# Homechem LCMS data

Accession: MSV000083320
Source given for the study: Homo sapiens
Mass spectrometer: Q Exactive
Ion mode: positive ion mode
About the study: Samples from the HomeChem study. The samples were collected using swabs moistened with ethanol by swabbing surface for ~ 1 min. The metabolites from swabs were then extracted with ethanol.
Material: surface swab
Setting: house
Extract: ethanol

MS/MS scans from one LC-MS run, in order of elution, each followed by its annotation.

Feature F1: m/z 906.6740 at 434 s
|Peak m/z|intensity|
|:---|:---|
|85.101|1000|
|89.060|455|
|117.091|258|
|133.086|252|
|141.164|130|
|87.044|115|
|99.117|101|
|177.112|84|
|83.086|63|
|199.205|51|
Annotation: Ion C45H96NO16+, likely [M+NH4]+ of C45H92O16; structure open. Class: Organooxygen compounds. Estimated probability 0.90.
Peak assignments: 83.086 C6H11+ | 85.101 C6H13+ | 87.044 C4H7O2+ | 89.060 C4H9O2+ | 99.117 C7H15+ | 117.091 C6H13O2+ | 141.164 C10H21+ | 177.112 C8H17O4+ | 199.205 C13H27O+
Possible structures for C45H92O16 [M+NH4]+ (probability): CCCCCCCCCCOCC(C)OCC(C)OCC(C)OCC(C)OCC(C)OCCOCCOCCOCCOCCOCCOCCOCCOCCOCCO (in silico): 22% | other: 78%

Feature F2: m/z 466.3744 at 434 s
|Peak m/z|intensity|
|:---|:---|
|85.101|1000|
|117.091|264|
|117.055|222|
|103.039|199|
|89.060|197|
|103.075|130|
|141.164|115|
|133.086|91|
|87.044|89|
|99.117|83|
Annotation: Ion C24H52NO7+, likely [M+NH4]+ of C24H48O7; structure open. Estimated probability 0.97.
Peak assignments: 85.101 C6H13+ | 87.044 C4H7O2+ | 99.117 C7H15+ | 103.039 C4H7O3+ | 103.075 C5H11O2+ | 117.055 C5H9O3+ | 117.091 C6H13O2+ | 141.164 C10H21+
Possible structures for C24H48O7 [M+NH4]+ (probability): CCCCCCCCCCCCCOCCOCCOCCOCCOCC(=O)OC: 33% | other: 67%

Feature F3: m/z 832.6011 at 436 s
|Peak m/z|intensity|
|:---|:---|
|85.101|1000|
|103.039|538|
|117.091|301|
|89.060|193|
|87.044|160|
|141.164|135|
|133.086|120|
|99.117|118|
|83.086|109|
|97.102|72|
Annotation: Ion C41H86NO15+, likely [M+NH4]+ of C41H82O15; structure open. Estimated probability 0.96.
Peak assignments: 83.086 C6H11+ | 85.101 C6H13+ | 87.044 C4H7O2+ | 89.060 C4H9O2+ | 97.102 C7H13+ | 99.117 C7H15+ | 103.039 C4H7O3+ | 117.091 C6H13O2+ | 141.164 C10H21+

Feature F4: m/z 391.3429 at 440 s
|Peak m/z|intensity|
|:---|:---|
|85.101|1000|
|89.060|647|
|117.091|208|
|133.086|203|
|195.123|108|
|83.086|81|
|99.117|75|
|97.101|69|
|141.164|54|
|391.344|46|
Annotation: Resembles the [M+H]+ spectrum of 3,6,9,12-Tetraoxatetracosan-1-ol (CCCCCCCCCCCCOCCOCCOCCOCCO, m/z 363.3105); the precursor differs by +C2H4. That gives C22H46O5 ([M+H]+). The link is tentative.
Peak assignments: 83.086 C6H11+ | 85.101 C6H13+ | 97.101 C7H13+ | 99.117 C7H15+ | 117.091 C6H13O2+ | 141.164 C10H21+ | 195.123 C8H19O5+ loss of C14H28 | 391.344 C22H47O5+ precursor

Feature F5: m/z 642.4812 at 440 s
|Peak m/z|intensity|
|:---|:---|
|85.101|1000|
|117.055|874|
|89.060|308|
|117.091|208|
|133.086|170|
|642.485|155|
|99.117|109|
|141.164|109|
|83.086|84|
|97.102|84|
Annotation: Ion C32H68NO11+, likely [M+NH4]+ of C32H64O11; structure open. Class: Carboxylic acids and derivatives. Estimated probability 0.96.
Peak assignments: 83.086 C6H11+ | 85.101 C6H13+ | 89.060 C4H9O2+ | 97.102 C7H13+ | 99.117 C7H15+ | 117.055 C5H9O3+ | 117.091 C6H13O2+ | 141.164 C10H21+ | 642.485 C32H68NO11+ precursor
